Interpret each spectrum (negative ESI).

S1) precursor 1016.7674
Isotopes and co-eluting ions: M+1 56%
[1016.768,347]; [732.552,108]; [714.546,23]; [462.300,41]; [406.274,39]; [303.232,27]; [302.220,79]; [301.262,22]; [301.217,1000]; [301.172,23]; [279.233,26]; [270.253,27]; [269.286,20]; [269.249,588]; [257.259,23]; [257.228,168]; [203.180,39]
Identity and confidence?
C60H107NO9P-; most likely C60H108NO9P as [M-H]-. No structure assigned. Class: Glycerophospholipids. It comes off at 1143 s. Collision energy 30.
Annotated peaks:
257.228 C19H29-
269.249 C17H33O2-
301.217 C20H29O2-
1016.768 C60H107NO9P- precursor
Possible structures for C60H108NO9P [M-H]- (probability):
CCC=CCC=CCC=CCC=CCC=CCCCC(=O)OC(COC(=O)CCCCCCCCCCCCCCCC)COP(=O)(O)OCCNC(=O)CCCCCCCCCCCCCCCCC, p=0.50
CCC=CCC=CCC=CCC=CCC=CCCCC(=O)OCC(COP(=O)(O)OCCNC(=O)CCCCCCCCCCCCCCCCC)OC(=O)CCCCCCCCCCCCCCCC, p=0.15
not listed, p=0.35

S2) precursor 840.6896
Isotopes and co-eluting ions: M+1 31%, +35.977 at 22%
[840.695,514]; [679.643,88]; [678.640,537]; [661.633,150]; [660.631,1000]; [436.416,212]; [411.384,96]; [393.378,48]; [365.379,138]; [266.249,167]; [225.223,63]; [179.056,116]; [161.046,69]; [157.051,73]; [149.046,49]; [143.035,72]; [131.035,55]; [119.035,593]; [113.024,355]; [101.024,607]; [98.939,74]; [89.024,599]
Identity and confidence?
C49H94NO9-; most likely C49H95NO9 as [M-H]-. No structure assigned. It comes off at 1103 s. Collision energy 30.
Annotated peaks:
89.024 C3H5O3-
101.024 C4H5O3-
113.024 C5H5O3-
119.035 C4H7O4-
131.035 C5H7O4-
143.035 C6H7O4-
149.046 C5H9O5-
157.051 C7H9O4-
161.046 C6H9O5-
179.056 C6H11O6-
225.223 C15H29O-
266.249 C17H32NO-
365.379 C25H49O-
411.384 C26H51O3-
436.416 C28H54NO2-
660.631 C43H82NO3-
678.640 C43H84NO4-
840.695 C49H94NO9- precursor

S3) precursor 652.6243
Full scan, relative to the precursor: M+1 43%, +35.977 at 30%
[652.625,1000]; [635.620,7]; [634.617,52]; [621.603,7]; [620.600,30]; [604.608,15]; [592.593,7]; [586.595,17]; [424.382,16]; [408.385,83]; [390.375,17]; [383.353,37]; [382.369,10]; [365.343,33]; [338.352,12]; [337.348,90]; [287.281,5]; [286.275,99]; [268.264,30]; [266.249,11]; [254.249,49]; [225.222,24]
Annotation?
Composition C41H82NO4-; not identified further. Class: Sphingolipids. It comes off at 1120 s. Collision energy 30.
Annotated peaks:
225.222 C15H29O-
254.249 C16H32NO-
266.249 C17H32NO-
268.264 C17H34NO-
286.275 C17H36NO2-
337.348 C23H45O-
365.343 C24H45O2-
382.369 C24H48NO2-
383.353 C24H47O3-
408.385 C26H50NO2-
620.600 C40H78NO3- (CH4O lost)
652.625 C41H82NO4- precursor

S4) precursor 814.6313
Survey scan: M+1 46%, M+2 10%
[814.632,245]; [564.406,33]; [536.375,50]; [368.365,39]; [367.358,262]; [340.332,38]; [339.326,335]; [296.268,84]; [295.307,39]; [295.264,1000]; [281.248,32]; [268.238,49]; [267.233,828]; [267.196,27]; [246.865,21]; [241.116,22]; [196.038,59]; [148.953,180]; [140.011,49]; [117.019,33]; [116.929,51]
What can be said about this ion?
PE 41:1, C46H90NO8P, [M-H]-; phosphatidylethanolamine by its class-specific fragments. It comes off at 1128 s. Collision energy 30.
Annotated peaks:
140.011 C2H7NO4P-
148.953 C2NO5P-•
196.038 C5H11NO5P-
267.233 C17H31O2-
295.264 C19H35O2-
339.326 C22H43O2-
367.358 C24H47O2-
814.632 C46H89NO8P- precursor

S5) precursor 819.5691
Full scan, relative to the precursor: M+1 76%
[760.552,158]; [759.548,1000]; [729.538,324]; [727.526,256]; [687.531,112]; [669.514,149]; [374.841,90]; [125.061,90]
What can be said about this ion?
No confident match or formula. It comes off at 1099 s. Collision energy 30.

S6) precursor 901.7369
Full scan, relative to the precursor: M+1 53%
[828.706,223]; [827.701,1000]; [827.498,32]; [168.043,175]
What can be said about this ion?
Lipid SM 44:1;O2 (C49H99N2O6P, [M+CH3COO]-); chains and positions are not fixed. It comes off at 1120 s. Collision energy 30.
Annotated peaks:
168.043 C4H11NO4P-
827.701 C48H96N2O6P- (C3H6O2 lost)

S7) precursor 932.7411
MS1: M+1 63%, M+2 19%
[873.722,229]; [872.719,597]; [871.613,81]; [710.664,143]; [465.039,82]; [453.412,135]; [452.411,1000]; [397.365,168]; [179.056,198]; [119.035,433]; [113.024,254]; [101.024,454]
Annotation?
C52H102NO12-; most likely C50H99NO10 as [M+CH3COO]-. No structure assigned. It comes off at 1107 s. Collision energy 30.
Annotated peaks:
101.024 C4H5O3-
113.024 C5H5O3-
119.035 C4H7O4-
179.056 C6H11O6-
452.411 C28H54NO3-
872.719 C50H98NO10- (C2H4O2 lost)

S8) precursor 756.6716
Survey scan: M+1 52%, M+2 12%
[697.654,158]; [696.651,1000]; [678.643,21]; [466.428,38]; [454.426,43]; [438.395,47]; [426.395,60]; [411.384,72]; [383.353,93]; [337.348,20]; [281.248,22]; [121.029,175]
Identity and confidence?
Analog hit: Cer 42:0;O4 | [M+CH3COO]- | delta +14.0157 | +CH2. 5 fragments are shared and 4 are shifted. That gives C43H87NO5 ([M+CH3COO]-). Suggests one more CH2 (methylated form or homolog). The link is tentative. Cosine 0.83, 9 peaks. It comes off at 1126 s. Collision energy 30.
Annotated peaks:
281.248 C18H33O2-
337.348 C23H45O-
383.353 C24H47O3-
426.395 C26H52NO3-
438.395 C27H52NO3-
696.651 C43H86NO5- (C2H4O2 lost)

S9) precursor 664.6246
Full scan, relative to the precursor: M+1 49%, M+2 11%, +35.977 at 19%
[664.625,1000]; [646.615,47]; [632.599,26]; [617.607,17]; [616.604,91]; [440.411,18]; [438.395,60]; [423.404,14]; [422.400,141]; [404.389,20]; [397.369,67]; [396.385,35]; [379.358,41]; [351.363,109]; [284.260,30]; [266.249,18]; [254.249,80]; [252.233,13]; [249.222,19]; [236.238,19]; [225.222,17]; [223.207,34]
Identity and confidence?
Composition C42H82NO4-; not identified further. It comes off at 1123 s. Collision energy 30.
Annotated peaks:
223.207 C15H27O-
225.222 C15H29O-
236.238 C16H30N-
249.222 C17H29O-
252.233 C16H30NO-
254.249 C16H32NO-
266.249 C17H32NO-
284.260 C17H34NO2-
351.363 C24H47O-
379.358 C25H47O2-
396.385 C25H50NO2-
397.369 C25H49O3-
404.389 C27H50NO-
422.400 C27H52NO2-
438.395 C27H52NO3-
440.411 C27H54NO3-
616.604 C41H78NO2- (CH4O2 lost)
632.599 C41H78NO3- (CH4O lost)
646.615 C42H80NO3- (H2O lost)
664.625 C42H82NO4- precursor

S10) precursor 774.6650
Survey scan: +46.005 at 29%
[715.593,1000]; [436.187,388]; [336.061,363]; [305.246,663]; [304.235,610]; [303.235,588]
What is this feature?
Unknown. It comes off at 1145 s. Collision energy 30.

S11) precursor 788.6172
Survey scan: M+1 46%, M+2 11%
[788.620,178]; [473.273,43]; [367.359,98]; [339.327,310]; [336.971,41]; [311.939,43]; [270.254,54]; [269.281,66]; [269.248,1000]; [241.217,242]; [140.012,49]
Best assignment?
phosphatidylethanolamine; PE 17:0_22:0; C44H88NO8P; [M-H]-. It comes off at 1108 s. Collision energy 30.
Annotated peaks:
140.012 C2H7NO4P-
241.217 C15H29O2-
269.248 C17H33O2-
339.327 C22H43O2-
367.359 C24H47O2-
788.620 C44H87NO8P- precursor

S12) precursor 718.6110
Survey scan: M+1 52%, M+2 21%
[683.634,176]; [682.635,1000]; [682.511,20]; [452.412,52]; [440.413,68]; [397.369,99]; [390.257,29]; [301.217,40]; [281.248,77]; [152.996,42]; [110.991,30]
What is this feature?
Lipid Cer 42:0;O4 (C42H85NO5, [M+Cl]-); chains and positions are not fixed. It comes off at 1102 s. Collision energy 30.
Annotated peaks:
152.996 C4H6ClO4-
281.248 C18H33O2-
397.369 C25H49O3-
682.635 C42H84NO5- (HCl lost)

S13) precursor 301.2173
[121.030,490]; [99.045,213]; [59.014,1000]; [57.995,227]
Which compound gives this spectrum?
Composition C20H29O2-; not identified further. Possibly formed in the source. It comes off at 1141 s. Collision energy 30.
Annotated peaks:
59.014 C2H3O2-
99.045 C5H7O2-
121.030 C7H5O2-

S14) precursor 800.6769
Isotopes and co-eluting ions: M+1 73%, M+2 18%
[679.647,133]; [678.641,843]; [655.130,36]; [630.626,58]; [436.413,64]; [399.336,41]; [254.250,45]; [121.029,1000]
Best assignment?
Not annotated. It comes off at 1140 s. Collision energy 30.

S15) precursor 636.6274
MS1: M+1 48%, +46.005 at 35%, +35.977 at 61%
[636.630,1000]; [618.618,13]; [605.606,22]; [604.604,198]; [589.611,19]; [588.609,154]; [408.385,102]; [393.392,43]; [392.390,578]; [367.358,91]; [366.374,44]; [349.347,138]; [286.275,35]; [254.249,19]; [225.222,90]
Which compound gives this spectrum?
Composition C41H82NO3-; not identified further. It comes off at 1144 s. Collision energy 30.
Annotated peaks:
225.222 C15H29O-
286.275 C17H36NO2-
349.347 C24H45O-
366.374 C24H48NO-
367.358 C24H47O2-
392.390 C26H50NO-
408.385 C26H50NO2-
588.609 C40H78NO- (CH4O2 lost)
604.604 C40H78NO2- (CH4O lost)
636.630 C41H82NO3- precursor

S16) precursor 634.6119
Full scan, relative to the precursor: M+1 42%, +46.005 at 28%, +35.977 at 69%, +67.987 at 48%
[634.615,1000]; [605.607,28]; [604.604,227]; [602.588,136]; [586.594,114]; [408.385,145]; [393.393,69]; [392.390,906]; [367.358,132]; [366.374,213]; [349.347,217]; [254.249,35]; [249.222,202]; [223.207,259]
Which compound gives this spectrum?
Composition C41H80NO3-; not identified further. Class: Sphingolipids. It comes off at 1125 s. Collision energy 30.
Annotated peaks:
223.207 C15H27O-
249.222 C17H29O-
349.347 C24H45O-
366.374 C24H48NO-
367.358 C24H47O2-
392.390 C26H50NO-
408.385 C26H50NO2-
586.594 C40H76NO- (CH4O2 lost)
602.588 C40H76NO2- (CH4O lost)
604.604 C40H78NO2- (CH2O lost)
634.615 C41H80NO3- precursor

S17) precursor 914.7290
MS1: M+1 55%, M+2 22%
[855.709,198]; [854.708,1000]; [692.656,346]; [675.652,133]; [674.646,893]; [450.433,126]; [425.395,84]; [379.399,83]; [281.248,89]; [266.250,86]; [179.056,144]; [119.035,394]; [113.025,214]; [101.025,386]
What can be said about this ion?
Level 3: C50H97NO9 | [M+CH3COO]- | HexCer 44:1;O3 or isomer. Class: hexosylceramide. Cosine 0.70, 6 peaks. It comes off at 1117 s. Collision energy 30.
Annotated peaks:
101.025 C4H5O3-
113.025 C5H5O3-
119.035 C4H7O4-
179.056 C6H11O6-
854.708 C50H96NO9- (C2H4O2 lost)

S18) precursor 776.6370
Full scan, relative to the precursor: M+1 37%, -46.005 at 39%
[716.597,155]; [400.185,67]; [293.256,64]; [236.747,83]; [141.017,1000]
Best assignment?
Unknown. It comes off at 1125 s. Collision energy 30.

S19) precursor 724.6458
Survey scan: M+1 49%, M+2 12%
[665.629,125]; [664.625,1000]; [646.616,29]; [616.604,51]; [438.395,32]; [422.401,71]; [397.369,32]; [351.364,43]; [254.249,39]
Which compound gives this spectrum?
Composition C44H86NO6-; not identified further. Class: Sphingolipids. It comes off at 1123 s. Collision energy 30.
Annotated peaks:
351.364 C24H47O-
422.401 C27H52NO2-
616.604 C41H78NO2-
664.625 C42H82NO4- (C2H4O2 lost)

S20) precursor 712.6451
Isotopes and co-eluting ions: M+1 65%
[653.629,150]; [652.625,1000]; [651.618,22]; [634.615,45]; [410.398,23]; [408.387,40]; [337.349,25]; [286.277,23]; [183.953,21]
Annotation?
C43H86NO6-; most likely C41H83NO4 as [M+CH3COO]-. No structure assigned. Class: Sphingolipids. It comes off at 1110 s. Collision energy 30.
Annotated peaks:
634.615 C41H80NO3- (C2H6O3 lost)
652.625 C41H82NO4- (C2H4O2 lost)

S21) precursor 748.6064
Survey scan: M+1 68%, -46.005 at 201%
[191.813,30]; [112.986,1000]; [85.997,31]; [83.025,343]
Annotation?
Composition C43H81F3NO5-; not identified further. Another ion of the same compound would help confirm this. It comes off at 1125 s. Collision energy 30.
Annotated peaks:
112.986 C2F3O2-

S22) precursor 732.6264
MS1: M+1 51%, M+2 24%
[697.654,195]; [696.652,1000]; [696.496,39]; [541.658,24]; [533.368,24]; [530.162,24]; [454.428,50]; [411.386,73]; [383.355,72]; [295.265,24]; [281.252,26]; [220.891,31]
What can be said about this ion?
C43H87ClNO5-; most likely C43H87NO5 as [M+Cl]-. No structure assigned. Class: Sphingolipids. It comes off at 1128 s. Collision energy 30.
Annotated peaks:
454.428 C28H56NO3-
696.652 C43H86NO5- (HCl lost)

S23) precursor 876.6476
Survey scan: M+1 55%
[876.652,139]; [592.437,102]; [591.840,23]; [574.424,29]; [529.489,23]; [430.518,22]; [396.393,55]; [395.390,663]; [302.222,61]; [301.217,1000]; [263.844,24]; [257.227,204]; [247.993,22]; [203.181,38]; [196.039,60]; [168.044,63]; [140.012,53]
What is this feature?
Level 3: PE 20:5_26:0 | C51H92NO8P | [M-H]-. It comes off at 1113 s. Collision energy 30.
Annotated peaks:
140.012 C2H7NO4P-
168.044 C4H11NO4P-
257.227 C19H29-
301.217 C20H29O2-
395.390 C26H51O2-
876.652 C51H91NO8P- precursor

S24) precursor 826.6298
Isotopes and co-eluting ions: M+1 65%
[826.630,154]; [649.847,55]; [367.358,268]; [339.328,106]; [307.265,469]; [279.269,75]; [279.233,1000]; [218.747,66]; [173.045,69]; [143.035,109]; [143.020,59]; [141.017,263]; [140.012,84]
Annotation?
Fragments are those of a phosphatidylethanolamine. Mass fits PE 42:2, C47H90NO8P, as [M-H]-. It comes off at 1103 s. Collision energy 30.
Annotated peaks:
140.012 C2H7NO4P-
143.035 C6H7O4-
173.045 C7H9O5-
279.233 C18H31O2-
279.269 C19H35O-
307.265 C20H35O2-
339.328 C22H43O2-
367.358 C24H47O2-
826.630 C47H89NO8P- precursor

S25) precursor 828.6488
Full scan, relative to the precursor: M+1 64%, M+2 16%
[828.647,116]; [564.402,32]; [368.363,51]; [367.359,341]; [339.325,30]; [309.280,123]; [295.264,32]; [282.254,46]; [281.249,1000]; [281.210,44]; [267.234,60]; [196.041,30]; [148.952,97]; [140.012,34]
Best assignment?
PE 18:1_24:0, C47H92NO8P, [M-H]-; phosphatidylethanolamine by its class-specific fragments. Double-bond positions are not determined. It comes off at 1141 s. Collision energy 30.
Annotated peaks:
281.249 C18H33O2-
309.280 C20H37O2-
367.359 C24H47O2-
828.647 C47H91NO8P- precursor

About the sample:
Organism: Caenorhabditis elegans
MS platform: Thermo Orbitrap ID-X Tribrid
Medium: NGM plates with OP50, 51 mM NaCl
Method: negative mode lipidomics, C18
Time: day 1 adult
Material: whole worms (day 1 adults)
Genotype: wild type
Sample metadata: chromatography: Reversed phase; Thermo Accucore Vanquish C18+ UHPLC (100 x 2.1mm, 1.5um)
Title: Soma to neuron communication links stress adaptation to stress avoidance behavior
